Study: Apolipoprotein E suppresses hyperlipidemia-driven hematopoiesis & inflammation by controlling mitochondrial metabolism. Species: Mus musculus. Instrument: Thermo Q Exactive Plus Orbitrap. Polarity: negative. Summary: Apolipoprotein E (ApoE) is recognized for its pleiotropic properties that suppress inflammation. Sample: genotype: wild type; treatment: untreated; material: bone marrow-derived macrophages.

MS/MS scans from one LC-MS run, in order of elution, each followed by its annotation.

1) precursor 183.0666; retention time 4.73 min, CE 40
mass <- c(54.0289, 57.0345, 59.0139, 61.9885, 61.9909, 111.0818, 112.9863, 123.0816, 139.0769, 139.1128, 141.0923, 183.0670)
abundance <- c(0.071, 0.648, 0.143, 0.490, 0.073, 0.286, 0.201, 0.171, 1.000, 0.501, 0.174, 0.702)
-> Ion formula C9H11O4-; adduct and structure open.
Assigned peaks: m/z 183.0670 precursor | m/z 139.0769 C8H11O2- loss of CO2 | m/z 111.0818 C7H11O- loss of C2O3 | m/z 59.0139 C2H3O2- loss of C7H8O2 | m/z 57.0345 C3H5O- loss of C6H6O3

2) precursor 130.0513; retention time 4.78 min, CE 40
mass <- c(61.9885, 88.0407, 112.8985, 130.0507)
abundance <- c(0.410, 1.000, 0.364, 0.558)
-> Ion formula C5H8NO3-; adduct and structure open.
Assigned peaks: m/z 130.0507 precursor | m/z 88.0407 C3H6NO2- loss of C2H2O

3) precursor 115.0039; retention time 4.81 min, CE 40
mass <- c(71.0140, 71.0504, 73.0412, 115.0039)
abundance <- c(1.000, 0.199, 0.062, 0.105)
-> C4H3O4-; most likely C4H4O4 as [M-H]-. No structure assigned.
Candidates for C4H4O4 [M-H]-, with the chance of each: Fumaric acid, O=C(O)C=CC(=O)O, p=0.26 | 5,5-dihydroxyfuran-2-one, O=C1C=CC(O)(O)O1, p=0.08 | 3-hydroxy-4-oxobut-2-enoic acid, O=CC(O)=CC(=O)O, p=0.07 | not listed, p=0.59
Assigned peaks: m/z 115.0039 precursor | m/z 71.0140 C3H3O2- loss of CO2

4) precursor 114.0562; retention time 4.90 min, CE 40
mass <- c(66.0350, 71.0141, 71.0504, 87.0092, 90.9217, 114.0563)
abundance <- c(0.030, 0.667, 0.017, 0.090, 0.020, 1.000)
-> C5H8NO2-; most likely C5H9NO2 as [M-H]-. No structure assigned.
Candidates for C5H9NO2 [M-H]-, with the chance of each: 3-aminocyclobutane-1-carboxylic acid, NC1CC(C(=O)O)C1, p=0.12 | 4-methylazetidine-2-carboxylic acid, CC1CC(C(=O)O)N1, p=0.05 | 1-methylazetidine-2-carboxylic acid, CN1CCC1C(=O)O, p=0.04 | 2-aminocyclobutane-1-carboxylic acid, NC1CCC1C(=O)O, p=0.04 | not listed, p=0.75
Assigned peaks: m/z 114.0563 precursor | m/z 71.0141 C3H3O2- loss of C2H5N | m/z 66.0350 C4H4N- loss of CH4O2

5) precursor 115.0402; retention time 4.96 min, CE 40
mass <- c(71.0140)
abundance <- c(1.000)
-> Ion formula C5H7O3-; adduct and structure open.
Assigned peaks: m/z 71.0140 C3H3O2- loss of C2H4O

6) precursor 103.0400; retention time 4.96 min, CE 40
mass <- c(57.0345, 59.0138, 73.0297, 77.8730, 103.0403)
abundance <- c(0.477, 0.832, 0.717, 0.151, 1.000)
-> Ion formula C4H7O3-; adduct and structure open. Class: Organooxygen compounds.
Assigned peaks: m/z 103.0403 precursor | m/z 73.0297 C3H5O2- loss of CH2O | m/z 59.0138 C2H3O2- loss of C2H4O | m/z 57.0345 C3H5O- loss of CH2O2

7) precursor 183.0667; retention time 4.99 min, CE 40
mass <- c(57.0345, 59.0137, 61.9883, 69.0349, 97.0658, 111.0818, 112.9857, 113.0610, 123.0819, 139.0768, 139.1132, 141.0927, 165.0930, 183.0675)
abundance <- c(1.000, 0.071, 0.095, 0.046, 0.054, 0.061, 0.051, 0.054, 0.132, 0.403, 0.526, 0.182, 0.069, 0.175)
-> Ion formula C9H11O4-; adduct and structure open.
Assigned peaks: m/z 183.0675 precursor | m/z 139.0768 C8H11O2- loss of CO2 | m/z 113.0610 C6H9O2- loss of C3H2O2 | m/z 111.0818 C7H11O- loss of C2O3 | m/z 97.0658 C6H9O- loss of C3H2O3 | m/z 69.0349 C4H5O- loss of C5H6O3 | m/z 59.0137 C2H3O2- loss of C7H8O2 | m/z 57.0345 C3H5O- loss of C6H6O3

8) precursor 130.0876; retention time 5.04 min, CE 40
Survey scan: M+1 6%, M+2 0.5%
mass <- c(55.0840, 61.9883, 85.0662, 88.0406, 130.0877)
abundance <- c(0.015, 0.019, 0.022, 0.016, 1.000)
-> Ion formula C6H12NO2-; adduct and structure open.
Assigned peaks: m/z 130.0877 precursor | m/z 88.0406 C3H6NO2- loss of C3H6 | m/z 85.0662 C5H9O- loss of CH3NO
